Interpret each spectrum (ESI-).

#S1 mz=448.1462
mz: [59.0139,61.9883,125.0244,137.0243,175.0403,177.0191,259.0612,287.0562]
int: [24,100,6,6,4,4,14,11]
annotation: ["C2H3O2-",null,"C6H5O3-","C7H5O3-","C10H7O3-","C9H5O4-",null,"C15H11O6-"]
Result: Level 4: C18H26NO12-. Energy setting: 27.5.

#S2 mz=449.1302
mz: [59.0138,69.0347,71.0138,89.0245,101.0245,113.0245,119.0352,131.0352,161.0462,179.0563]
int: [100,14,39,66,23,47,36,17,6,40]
annotation: ["C2H3O2-","C4H5O-","C3H3O2-","C3H5O3-","C4H5O3-","C5H5O3-","C4H7O4-","C5H7O4-","C6H9O5-","C6H11O6-"]
Result: Ion formula C18H25O13-; adduct and structure open. Confidence 1.00. Energy setting: 27.5.

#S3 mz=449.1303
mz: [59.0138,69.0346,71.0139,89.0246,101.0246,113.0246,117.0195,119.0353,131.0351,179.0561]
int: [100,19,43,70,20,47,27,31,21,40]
annotation: ["C2H3O2-",null,"C3H3O2-","C3H5O3-","C4H5O3-","C5H5O3-","C4H5O4-","C4H7O4-","C5H7O4-","C6H11O6-"]
Result: Level 3: related to the [M+CH3COO]- ion of Swertiamarin, C=CC1C(OC2OC(CO)C(O)C(O)C2O)OC=C2C(=O)OCCC21O, with +O (+15.9949 Da). Formula C16H22O11, [M+CH3COO]-. The formula is firmer than the structure. Energy setting: 27.5.

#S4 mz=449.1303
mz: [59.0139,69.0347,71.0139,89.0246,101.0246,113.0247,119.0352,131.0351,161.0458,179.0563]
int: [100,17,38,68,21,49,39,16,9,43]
annotation: ["C2H3O2-","C4H5O-","C3H3O2-","C3H5O3-","C4H5O3-","C5H5O3-","C4H7O4-","C5H7O4-","C6H9O5-","C6H11O6-"]
Result: Ion formula C18H25O13-; adduct and structure open. Confidence 1.00. Energy setting: 27.5.

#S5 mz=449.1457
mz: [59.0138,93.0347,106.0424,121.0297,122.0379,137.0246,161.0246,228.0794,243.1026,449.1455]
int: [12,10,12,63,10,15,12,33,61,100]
annotation: ["C2H3O2-","C6H5O-","C7H6O-•","C7H5O2-","C7H6O2-•","C7H5O3-","C9H5O3-","C14H12O3-•","C15H15O3-","precursor"]
Result: Ion formula C22H25O10-; adduct and structure open. Likely class: Stilbenes. Confidence 1.00. Energy setting: 27.5.

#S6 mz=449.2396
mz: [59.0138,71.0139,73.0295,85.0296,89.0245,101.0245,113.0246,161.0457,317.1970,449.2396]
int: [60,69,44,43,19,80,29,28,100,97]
annotation: ["C2H3O2-","C3H3O2-","C3H5O2-","C4H5O2-","C3H5O3-","C4H5O3-","C5H5O3-","C6H9O5-","C16H29O6-","precursor"]
Result: C21H37O10-; most likely C21H38O10 as [M-H]-. No structure assigned. Confidence 0.99. Energy setting: 27.5.

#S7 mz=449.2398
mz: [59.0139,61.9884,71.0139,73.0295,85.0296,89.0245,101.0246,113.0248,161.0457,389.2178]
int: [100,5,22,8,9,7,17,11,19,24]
annotation: ["C2H3O2-",null,"C3H3O2-","C3H5O2-","C4H5O2-","C3H5O3-","C4H5O3-","C5H5O3-","C6H9O5-","C19H33O8-"]
Result: Ion formula C21H37O10-; adduct and structure open. Confidence 1.00. Energy setting: 27.5.

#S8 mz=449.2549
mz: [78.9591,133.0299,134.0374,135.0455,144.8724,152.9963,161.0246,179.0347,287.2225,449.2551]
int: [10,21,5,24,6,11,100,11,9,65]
annotation: [null,"C8H5O2-",null,"C8H7O2-",null,null,"C9H5O3-","C9H7O4-","C16H31O4-","precursor"]
Result: C25H37O7-; most likely C25H38O7 as [M-H]-. No structure assigned. Likely class: Cinnamic acids and derivatives. Confidence 0.98. Energy setting: 27.5.

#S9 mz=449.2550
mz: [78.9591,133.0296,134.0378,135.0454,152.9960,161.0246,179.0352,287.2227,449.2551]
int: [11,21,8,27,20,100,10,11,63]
annotation: [null,"C8H5O2-",null,"C8H7O2-",null,"C9H5O3-","C9H7O4-","C16H31O4-","precursor"]
Result: C25H37O7-; most likely C25H38O7 as [M-H]-. No structure assigned. Likely class: Cinnamic acids and derivatives. Confidence 0.98. Energy setting: 27.5.

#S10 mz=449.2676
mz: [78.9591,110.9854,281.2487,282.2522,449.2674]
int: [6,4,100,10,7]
annotation: ["O3P-","CH4O4P-","C18H33O2-",null,"precursor"]
Result: C22H42O7P-; most likely C22H43O7P as [M-H]-. No structure assigned. Confidence 0.99. Energy setting: 27.5.
Candidates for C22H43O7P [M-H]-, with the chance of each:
0.47 CCCCCCCCC=CCCCCCCCC(=O)OCC(O)COP(=O)(O)OC
0.17 CCCCCCCCC=CCCCCCCCC(=O)OC(CO)COP(=O)(O)OC
0.04 (2-methoxy-3-phosphonooxypropyl) (Z)-octadec-9-enoate, CCCCCCCCC=CCCCCCCCC(=O)OCC(COP(=O)(O)O)OC
0.32 other

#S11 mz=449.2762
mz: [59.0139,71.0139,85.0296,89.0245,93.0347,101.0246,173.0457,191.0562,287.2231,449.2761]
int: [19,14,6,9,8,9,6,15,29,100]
annotation: ["C2H3O2-","C3H3O2-","C4H5O2-","C3H5O3-","C6H5O-","C4H5O3-","C7H9O5-","C7H11O6-","C16H31O4-","precursor"]
Result: C22H41O9-; most likely C22H42O9 as [M-H]-. No structure assigned. Confidence 0.95. Energy setting: 27.5.
Candidates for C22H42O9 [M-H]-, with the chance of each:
0.05 O=C(O)CCCCCCCCCCCCCC(O)COC1OC(CO)C(O)C(O)C1O (in silico)
0.03 O=C(O)CCCCCCCCC(O)CCCCCCOC1OC(CO)C(O)C(O)C1O (in silico)
0.03 O=C(O)CCCCCCC(O)CCCCCCCCOC1OC(CO)C(O)C(O)C1O (in silico)
0.03 O=C(O)CCCCCCCC(O)CCCCCCCOC1OC(CO)C(O)C(O)C1O (in silico)
0.86 other

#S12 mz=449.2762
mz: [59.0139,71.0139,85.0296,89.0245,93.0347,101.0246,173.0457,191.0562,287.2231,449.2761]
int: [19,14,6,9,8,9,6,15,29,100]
annotation: ["C2H3O2-","C3H3O2-","C4H5O2-","C3H5O3-","C6H5O-","C4H5O3-","C7H9O5-","C7H11O6-","C16H31O4-","precursor"]
Result: C22H41O9-; most likely C22H42O9 as [M-H]-. No structure assigned. Confidence 0.95. Energy setting: 27.5.
Candidates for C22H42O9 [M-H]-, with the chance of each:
0.05 O=C(O)CCCCCCCCCCCCCC(O)COC1OC(CO)C(O)C(O)C1O (in silico)
0.03 O=C(O)CCCCCCCCC(O)CCCCCCOC1OC(CO)C(O)C(O)C1O (in silico)
0.03 O=C(O)CCCCCCC(O)CCCCCCCCOC1OC(CO)C(O)C(O)C1O (in silico)
0.03 O=C(O)CCCCCCCC(O)CCCCCCCOC1OC(CO)C(O)C(O)C1O (in silico)
0.86 other

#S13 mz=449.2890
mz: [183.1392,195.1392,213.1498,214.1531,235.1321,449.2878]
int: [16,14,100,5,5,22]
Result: Unknown. Energy setting: 27.5.

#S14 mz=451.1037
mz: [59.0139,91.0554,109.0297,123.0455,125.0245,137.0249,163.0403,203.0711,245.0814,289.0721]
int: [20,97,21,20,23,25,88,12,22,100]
annotation: ["C2H3O2-","C7H7-","C6H5O2-","C7H7O2-","C6H5O3-","C7H5O3-","C9H7O3-","C12H11O3-","C14H13O4-","C15H13O6-"]
Result: C24H19O9-; most likely C24H20O9 as [M-H]-. No structure assigned. Confidence 0.94. Energy setting: 27.5.

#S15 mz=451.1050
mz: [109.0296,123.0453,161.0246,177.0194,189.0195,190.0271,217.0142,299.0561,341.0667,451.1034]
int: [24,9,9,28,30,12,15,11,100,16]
annotation: ["C6H5O2-","C7H7O2-","C9H5O3-","C9H5O4-",null,"C10H6O4-•",null,"C16H11O6-","C18H13O7-","precursor"]
Result: Ion formula C24H19O9-; adduct and structure open. Likely class: Flavonoids. Confidence 1.00. Energy setting: 27.5.

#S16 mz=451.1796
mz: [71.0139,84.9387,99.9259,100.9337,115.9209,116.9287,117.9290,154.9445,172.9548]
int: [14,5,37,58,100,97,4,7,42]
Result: Not annotated. Energy setting: 27.5.

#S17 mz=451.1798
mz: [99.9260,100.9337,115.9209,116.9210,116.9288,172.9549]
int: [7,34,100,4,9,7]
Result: No confident match or formula. Energy setting: 27.5.

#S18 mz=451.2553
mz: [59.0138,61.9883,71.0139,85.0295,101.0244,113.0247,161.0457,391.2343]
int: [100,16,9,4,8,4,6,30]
annotation: ["C2H3O2-",null,"C3H3O2-","C4H5O2-","C4H5O3-","C5H5O3-","C6H9O5-","C19H35O8-"]
Result: Level 3: related to the [M+HCOO]- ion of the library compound, CC(O)CCC1C(COC2OC(CO)C(O)C(O)C2O)CC(O)CC1(C)C, with +CH2 (+14.0157 Da). Ion C21H39O10-, neutral C20H38O8. Suggests one more CH2 (methylated form or homolog). Energy setting: 27.5.

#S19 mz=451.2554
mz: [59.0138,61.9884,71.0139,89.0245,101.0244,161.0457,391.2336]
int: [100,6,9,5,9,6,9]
annotation: ["C2H3O2-",null,"C3H3O2-","C3H5O3-","C4H5O3-","C6H9O5-","C19H35O8-"]
Result: Ion formula C21H39O10-; adduct and structure open. Confidence 0.99. Energy setting: 27.5.

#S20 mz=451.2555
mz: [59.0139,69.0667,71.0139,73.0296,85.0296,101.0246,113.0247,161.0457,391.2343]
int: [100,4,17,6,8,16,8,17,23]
annotation: ["C2H3O2-",null,"C3H3O2-","C3H5O2-","C4H5O2-","C4H5O3-","C5H5O3-","C6H9O5-","C19H35O8-"]
Result: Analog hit: a known compound | CC(O)CCC1C(COC2OC(CO)C(O)C(O)C2O)CC(O)CC1(C)C | [M+HCOO]- | delta +14.0157 | +CH2. Formula C20H38O8, [M+HCOO]-. Most simply one more CH2 (methylated form or homolog), position undetermined. Energy setting: 27.5.

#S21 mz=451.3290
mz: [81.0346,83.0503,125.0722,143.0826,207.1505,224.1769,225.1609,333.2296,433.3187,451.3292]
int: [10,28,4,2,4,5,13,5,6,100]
annotation: ["C5H5O-","C5H7O-","C6H9N2O-","C6H11N2O2-","C12H19N2O-","C12H22N3O-","C12H21N2O2-","C18H29N4O2-","C24H41N4O3-","precursor"]
Result: Ion formula C24H43N4O4-; adduct and structure open. Likely class: Lactams. Confidence 0.98. Energy setting: 27.5.

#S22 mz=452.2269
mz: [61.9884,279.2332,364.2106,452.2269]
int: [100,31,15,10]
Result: No confident match or formula. Energy setting: 27.5.

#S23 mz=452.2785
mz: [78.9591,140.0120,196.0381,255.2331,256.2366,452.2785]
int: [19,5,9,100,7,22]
annotation: ["O3P-","C2H7NO4P-","C5H11NO5P-","C16H31O2-",null,"precursor"]
Result: lysophosphatidylethanolamine; LPE 16:0; C21H44NO7P; [M-H]-. Energy setting: 27.5.

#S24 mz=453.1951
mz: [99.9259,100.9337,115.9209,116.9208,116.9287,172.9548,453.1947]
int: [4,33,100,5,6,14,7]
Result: No annotation. Energy setting: 27.5.

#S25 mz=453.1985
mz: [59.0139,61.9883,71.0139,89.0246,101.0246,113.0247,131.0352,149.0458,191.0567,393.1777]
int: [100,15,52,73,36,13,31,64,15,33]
annotation: ["C2H3O2-",null,"C3H3O2-","C3H5O3-","C4H5O3-","C5H5O3-","C5H7O4-","C5H9O5-","C7H11O6-","C17H29O10-"]
Result: Ion formula C19H33O12-; adduct and structure open. Confidence 1.00. Energy setting: 27.5.

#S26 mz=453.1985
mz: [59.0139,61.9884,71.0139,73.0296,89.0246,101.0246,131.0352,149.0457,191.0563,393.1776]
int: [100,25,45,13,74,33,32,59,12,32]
annotation: ["C2H3O2-",null,"C3H3O2-","C3H5O2-","C3H5O3-","C4H5O3-","C5H7O4-","C5H9O5-","C7H11O6-","C17H29O10-"]
Result: Ion formula C19H33O12-; adduct and structure open. Likely class: Fatty Acyls. Confidence 1.00. Energy setting: 27.5.

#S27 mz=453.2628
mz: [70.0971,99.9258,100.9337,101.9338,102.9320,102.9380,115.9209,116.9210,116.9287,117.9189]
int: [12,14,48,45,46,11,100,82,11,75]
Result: No confident match or formula. Energy setting: 27.5.

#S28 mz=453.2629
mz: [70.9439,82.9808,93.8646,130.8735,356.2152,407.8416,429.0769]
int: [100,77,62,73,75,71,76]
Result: No annotation. Energy setting: 27.5.

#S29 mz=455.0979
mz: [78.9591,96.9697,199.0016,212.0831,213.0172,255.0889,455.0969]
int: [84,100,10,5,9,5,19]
annotation: ["O3P- metaphosphate","H2O4P- dihydrogen phosphate","C4H8O7P-","C12H10N3O-","C5H10O7P-",null,"precursor"]
Result: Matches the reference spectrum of flavin mononucleotide. Formula C17H21N4O9P, ion [M-H]-, structure OP(=O)(O)OCC(O)C(O)C(O)Cn1c2nc(=O)[nH]c(=O)c-2nc2cc(C)c(C)cc21. Belongs to Nucleosides, nucleotides, and analogues / Flavin nucleotides. Energy setting: 27.5.

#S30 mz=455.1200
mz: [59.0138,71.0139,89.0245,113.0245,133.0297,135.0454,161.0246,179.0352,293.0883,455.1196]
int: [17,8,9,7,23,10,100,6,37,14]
annotation: ["C2H3O2-","C3H3O2-","C3H5O3-","C5H5O3-","C8H5O2-","C8H7O2-","C9H5O3-","C9H7O4-","C11H17O9-","precursor"]
Result: Ion formula C20H23O12-; adduct and structure open. Confidence 1.00. Energy setting: 27.5.

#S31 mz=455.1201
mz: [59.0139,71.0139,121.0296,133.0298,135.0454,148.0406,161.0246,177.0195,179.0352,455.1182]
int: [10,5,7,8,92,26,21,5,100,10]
annotation: ["C2H3O2-","C3H3O2-","C7H5O2-","C8H5O2-","C8H7O2-",null,"C9H5O3-","C9H5O4-","C9H7O4-","precursor"]
Result: C20H23O12-; most likely C20H24O12 as [M-H]-. No structure assigned. Confidence 0.97. Energy setting: 27.5.

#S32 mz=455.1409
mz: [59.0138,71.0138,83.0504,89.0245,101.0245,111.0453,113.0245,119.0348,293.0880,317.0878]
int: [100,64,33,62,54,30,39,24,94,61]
annotation: ["C2H3O2-","C3H3O2-","C5H7O-","C3H5O3-","C4H5O3-","C6H7O2-","C5H5O3-","C4H7O4-","C11H17O9-","C13H17O9-"]
Result: C17H27O14-; most likely C17H28O14 as [M-H]-. No structure assigned. Confidence 0.94. Energy setting: 27.5.

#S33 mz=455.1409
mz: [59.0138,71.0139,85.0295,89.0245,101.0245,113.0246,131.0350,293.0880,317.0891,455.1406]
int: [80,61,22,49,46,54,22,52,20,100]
annotation: ["C2H3O2-","C3H3O2-","C4H5O2-","C3H5O3-","C4H5O3-","C5H5O3-","C5H7O4-","C11H17O9-","C13H17O9-","precursor"]
Result: C17H27O14-; most likely C17H28O14 as [M-H]-. No structure assigned. Confidence 0.94. Energy setting: 27.5.

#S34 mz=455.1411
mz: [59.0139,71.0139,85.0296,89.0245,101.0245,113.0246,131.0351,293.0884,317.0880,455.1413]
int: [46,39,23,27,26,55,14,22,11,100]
annotation: ["C2H3O2-","C3H3O2-","C4H5O2-","C3H5O3-","C4H5O3-","C5H5O3-",null,"C11H17O9-",null,"precursor"]
Result: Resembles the [M-H]- spectrum of Difructose anhydride III (OCC1OC2(COC3(CO)OC(CO)C(O)C3O2)C(O)C1O, m/z 323.0984); the precursor differs by +C5H8O4. So [M-H]- of C17H28O14. The scaffold is a hypothesis. Energy setting: 27.5.

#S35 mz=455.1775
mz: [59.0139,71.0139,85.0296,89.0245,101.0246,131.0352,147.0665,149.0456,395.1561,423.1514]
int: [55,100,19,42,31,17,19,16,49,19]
annotation: ["C2H3O2-","C3H3O2-","C4H5O2-","C3H5O3-","C4H5O3-","C5H7O4-","C6H11O4-","C5H9O5-","C16H27O11-","C17H27O12-"]
Result: Ion formula C18H31O13-; adduct and structure open. Confidence 1.00. Energy setting: 27.5.

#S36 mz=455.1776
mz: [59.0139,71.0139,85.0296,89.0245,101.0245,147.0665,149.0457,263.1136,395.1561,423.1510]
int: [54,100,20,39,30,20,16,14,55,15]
annotation: ["C2H3O2-","C3H3O2-","C4H5O2-","C3H5O3-","C4H5O3-","C6H11O4-","C5H9O5-","C11H19O7-","C16H27O11-","C17H27O12-"]
Result: Ion formula C18H31O13-; adduct and structure open. Confidence 1.00. Energy setting: 27.5.

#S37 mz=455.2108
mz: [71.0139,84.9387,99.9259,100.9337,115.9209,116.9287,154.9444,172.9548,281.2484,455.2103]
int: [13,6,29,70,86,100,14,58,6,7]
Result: Unassigned. Energy setting: 27.5.

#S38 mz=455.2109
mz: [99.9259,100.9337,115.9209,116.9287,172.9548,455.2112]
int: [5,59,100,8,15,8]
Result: Unassigned. Energy setting: 27.5.

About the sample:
Species named by the depositors: Clematis chinensis
MS platform: Q Exactive
Data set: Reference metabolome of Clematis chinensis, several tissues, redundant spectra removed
